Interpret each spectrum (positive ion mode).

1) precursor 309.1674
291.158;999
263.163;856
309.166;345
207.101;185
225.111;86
Ion C17H25O5+, likely [M+H]+ of C17H24O5; structure open. Retention 558 s.
Fragment ions: 309.166 precursor | 291.158 C17H23O4+ | 263.163 C16H23O3+ | 225.111 C12H17O4+ | 207.101 C12H15O3+

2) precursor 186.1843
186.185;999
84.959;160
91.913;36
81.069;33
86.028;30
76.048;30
Unknown. Retention 566 s.

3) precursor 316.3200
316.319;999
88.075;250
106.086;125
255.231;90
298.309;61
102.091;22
The ion is C19H42NO2+. Retention 604 s.
Fragment ions: 316.319 precursor | 298.309 C19H40NO+

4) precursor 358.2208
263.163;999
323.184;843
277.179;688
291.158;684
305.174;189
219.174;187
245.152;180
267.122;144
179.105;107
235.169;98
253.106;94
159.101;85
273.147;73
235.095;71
Ion C18H32NO6+, likely [M+NH4]+ of C18H28O6; structure open. Retention 569 s.
Fragment ions: 323.184 C18H27O5+ | 305.174 C18H25O4+ | 291.158 C17H23O4+ | 277.179 C17H25O3+ | 273.147 C17H21O3+ | 263.163 C16H23O3+ | 245.152 C16H21O2+ | 235.169 C15H23O2+ | 219.174 C15H23O+ | 179.105 C11H15O2+ | 159.101 C8H15O3+

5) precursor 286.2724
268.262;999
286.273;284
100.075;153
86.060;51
Ion C17H36NO2+, likely [M+H]+ of C17H35NO2; structure open. Retention 576 s.
Fragment ions: 286.273 precursor | 268.262 C17H34NO+ | 100.075 C5H10NO+ | 86.060 C4H8NO+

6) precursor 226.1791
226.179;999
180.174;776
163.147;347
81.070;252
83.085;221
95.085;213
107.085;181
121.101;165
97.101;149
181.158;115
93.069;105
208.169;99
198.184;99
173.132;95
Level 3: related to the [M+H-H2O]+ ion of Brassylic acid, O=C(O)CCCCCCCCCCCC(=O)O, with +HN -O (-0.9840 Da). Ion formula C13H24NO2+. Probably O replaced by NH (such as acid to amide); the site is not known. The scaffold is a hypothesis. Retention 544 s.
Fragment ions: 226.179 precursor | 208.169 C13H22NO+ | 181.158 C12H21O+ | 180.174 C12H22N+ | 173.132 C13H17+ | 163.147 C12H19+ | 121.101 C9H13+ | 107.085 C8H11+ | 97.101 C7H13+ | 95.085 C7H11+ | 93.069 C7H9+ | 83.085 C6H11+ | 81.070 C6H9+

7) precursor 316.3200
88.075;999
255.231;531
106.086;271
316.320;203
The ion is C19H42NO2+. Class: Fatty Acyls. Retention 598 s.

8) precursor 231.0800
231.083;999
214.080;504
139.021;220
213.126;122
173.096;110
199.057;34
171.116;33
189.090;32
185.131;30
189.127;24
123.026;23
Not annotated. Retention 538 s.

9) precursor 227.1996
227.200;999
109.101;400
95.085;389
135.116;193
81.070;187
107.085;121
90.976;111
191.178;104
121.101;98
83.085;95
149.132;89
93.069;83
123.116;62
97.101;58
The ion is C14H27O2+. Retention 598 s.
Fragment ions: 227.200 precursor | 191.178 C14H23+ | 149.132 C11H17+ | 123.116 C9H15+ | 121.101 C9H13+ | 109.101 C8H13+ | 107.085 C8H11+ | 97.101 C7H13+ | 95.085 C7H11+ | 93.069 C7H9+ | 83.085 C6H11+ | 81.070 C6H9+

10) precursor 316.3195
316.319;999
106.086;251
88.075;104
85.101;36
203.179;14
The ion is C19H42NO2+. Retention 591 s.
Fragment ions: 316.319 precursor | 85.101 C6H13+

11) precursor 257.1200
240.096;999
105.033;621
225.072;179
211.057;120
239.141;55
Unassigned. Retention 582 s.

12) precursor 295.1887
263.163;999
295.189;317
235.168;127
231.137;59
Ion C17H27O4+, likely [M+H]+ of C17H26O4; structure open. Retention 590 s.
Fragment ions: 295.189 precursor | 263.163 C16H23O3+ | 235.168 C15H23O2+ | 231.137 C15H19O2+

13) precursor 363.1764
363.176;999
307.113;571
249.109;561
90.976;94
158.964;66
The ion is C18H28NaO6+. Retention 569 s.
Fragment ions: 363.176 precursor | 307.113 C14H20NaO6+ | 249.109 C12H18NaO4+

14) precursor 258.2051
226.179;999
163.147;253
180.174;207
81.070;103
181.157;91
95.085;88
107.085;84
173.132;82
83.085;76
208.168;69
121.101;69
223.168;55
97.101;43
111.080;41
The ion is C14H28NO3+. Class: Fatty Acyls. Retention 548 s.
Fragment ions: 226.179 C13H24NO2+ | 223.168 C14H23O2+ | 208.168 C13H22NO+ | 181.157 C12H21O+ | 180.174 C12H22N+ | 173.132 C13H17+ | 163.147 C12H19+ | 121.101 C9H13+ | 111.080 C7H11O+ | 107.085 C8H11+ | 97.101 C7H13+ | 95.085 C7H11+ | 83.085 C6H11+ | 81.070 C6H9+

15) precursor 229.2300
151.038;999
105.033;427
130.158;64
Not annotated. Retention 597 s.

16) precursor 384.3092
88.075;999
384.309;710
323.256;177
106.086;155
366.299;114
The ion is C22H42NO4+. Class: Fatty Acyls. Retention 573 s.
Fragment ions: 384.309 precursor | 366.299 C22H40NO3+ | 323.256 C20H35O3+ | 106.086 C4H12NO2+ | 88.075 C4H10NO+

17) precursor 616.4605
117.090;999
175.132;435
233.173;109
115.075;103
PPG (10), CC(O)COC(C)COC(C)COC(C)COC(C)COC(C)COC(C)COC(C)COC(C)COC(C)CO or a close isomer (C30H62O11, [M+NH4]+). Class: Organooxygen compounds. Retention 537 s.
Candidates for C30H62O11 [M+NH4]+, with the chance of each: PPG (10), CC(O)COC(C)COC(C)COC(C)COC(C)COC(C)COC(C)COC(C)COC(C)COC(C)CO: 0.47 | CC(O)COC(C)COC(C)COC(C)COC(C)COCC(C)OCC(C)OCC(C)OCC(C)OCC(C)O: 0.10 | not listed: 0.43
Fragment ions: 233.173 C12H25O4+ | 175.132 C9H19O3+ | 117.090 C6H13O2+ | 115.075 C6H11O2+

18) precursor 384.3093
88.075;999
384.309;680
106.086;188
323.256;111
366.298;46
The ion is C22H42NO4+. Class: Fatty Acyls. Retention 585 s.
Fragment ions: 384.309 precursor | 366.298 C22H40NO3+ | 323.256 C20H35O3+ | 106.086 C4H12NO2+ | 88.075 C4H10NO+

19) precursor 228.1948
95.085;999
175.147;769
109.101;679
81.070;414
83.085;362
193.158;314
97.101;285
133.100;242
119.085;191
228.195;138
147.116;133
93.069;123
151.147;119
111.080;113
The ion is C13H26NO2+. Class: Fatty Acyls. Retention 595 s.
Fragment ions: 228.195 precursor | 193.158 C13H21O+ | 175.147 C13H19+ | 151.147 C11H19+ | 147.116 C11H15+ | 133.100 C10H13+ | 119.085 C9H11+ | 111.080 C7H11O+ | 109.101 C8H13+ | 97.101 C7H13+ | 95.085 C7H11+ | 93.069 C7H9+ | 83.085 C6H11+ | 81.070 C6H9+

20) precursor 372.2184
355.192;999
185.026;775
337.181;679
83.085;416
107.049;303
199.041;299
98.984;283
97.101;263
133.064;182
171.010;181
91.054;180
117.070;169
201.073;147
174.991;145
The ion is C19H34NO4S+. Retention 555 s.
Fragment ions: 355.192 C19H31O4S+ | 337.181 C19H29O3S+ | 201.073 C13H13S+ | 199.041 C9H11O3S+ | 185.026 C8H9O3S+ | 171.010 C7H7O3S+ | 133.064 C9H9O+ | 117.070 C9H9+ | 107.049 C7H7O+ | 97.101 C7H13+ | 91.054 C7H7+ | 83.085 C6H11+

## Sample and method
MS platform: Q Exactive
Study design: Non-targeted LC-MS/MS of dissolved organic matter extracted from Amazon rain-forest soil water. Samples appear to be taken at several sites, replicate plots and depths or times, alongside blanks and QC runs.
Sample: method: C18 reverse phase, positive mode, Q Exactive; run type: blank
Title: Soil DOM
